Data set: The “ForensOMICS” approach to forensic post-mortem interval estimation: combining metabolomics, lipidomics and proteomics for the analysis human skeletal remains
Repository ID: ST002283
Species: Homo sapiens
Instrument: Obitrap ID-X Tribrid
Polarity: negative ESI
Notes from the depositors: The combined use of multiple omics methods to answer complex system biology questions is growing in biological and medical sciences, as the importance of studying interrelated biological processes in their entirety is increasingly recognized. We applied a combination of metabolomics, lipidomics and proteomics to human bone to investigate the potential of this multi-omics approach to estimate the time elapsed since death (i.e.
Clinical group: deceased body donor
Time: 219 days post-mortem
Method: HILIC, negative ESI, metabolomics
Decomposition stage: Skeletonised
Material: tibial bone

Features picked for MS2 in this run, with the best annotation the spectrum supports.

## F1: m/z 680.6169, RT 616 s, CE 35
[634.6122:999 [C41H80NO3- (CH2O2 lost)] 378.3728:224 [C25H48NO-] 392.3893:109 [C26H50NO-] 366.3363:93 [C23H44NO2-] 563.0748:89 320.2382:88 148.9776:85 357.1780:81 630.2260:80 325.2084:79 93.0226:78 233.8109:75]
Annotation: The ion is C42H82NO5-. Likely class: Sphingolipids. Estimated probability 1.00.

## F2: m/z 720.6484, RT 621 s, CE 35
[674.6485:999 [C44H84NO3- (CH2O2 lost)] 674.5672:670 628.5257:423 418.4059:194 [C28H52NO-] 260.2377:140 [C18H30N-] 295.0233:132]
Annotation: Lipid Cer 44:2;O2 (C44H85NO3, [M+HCOO]-); chains and positions are not fixed. Estimated probability 0.91.

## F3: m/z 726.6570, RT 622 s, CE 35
[680.6585:999 [C43H86NO4- (CH2O2 lost)] 436.4158:137 [C28H54NO2-] 112.9855:111 481.1910:80 627.0403:72 267.2332:72 [C17H31O2-] 656.7323:71 422.4010:70 [C27H52NO2-] 380.3918:69 [C25H50NO-] 649.8571:67 381.3739:64 [C25H49O2-] 725.0201:60 175.1875:59 104.9880:57 640.9454:57 371.2476:57 402.8337:56]
Annotation: C44H88NO6-; most likely C43H87NO4 as [M+HCOO]-. No structure assigned. Likely class: Sphingolipids. Estimated probability 0.93.

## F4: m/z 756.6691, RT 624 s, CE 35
[710.6636:999 [C44H88NO5- (CH2O2 lost)] 337.3454:131 [C23H45O-] 383.3506:103 [C24H47O3-] 710.4563:93 426.3927:65 [C26H52NO3-] 578.3582:59 438.3933:43 [C27H52NO3-]]
Annotation: The ion is C45H90NO7-. Likely class: Sphingolipids. Estimated probability 1.00.

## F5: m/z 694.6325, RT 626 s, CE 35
[649.6302:999 393.3908:171 392.3873:113 [C26H50NO-] 619.6215:51 601.6089:42]
Annotation: The ion is C43H84NO5-. Estimated probability 0.94.
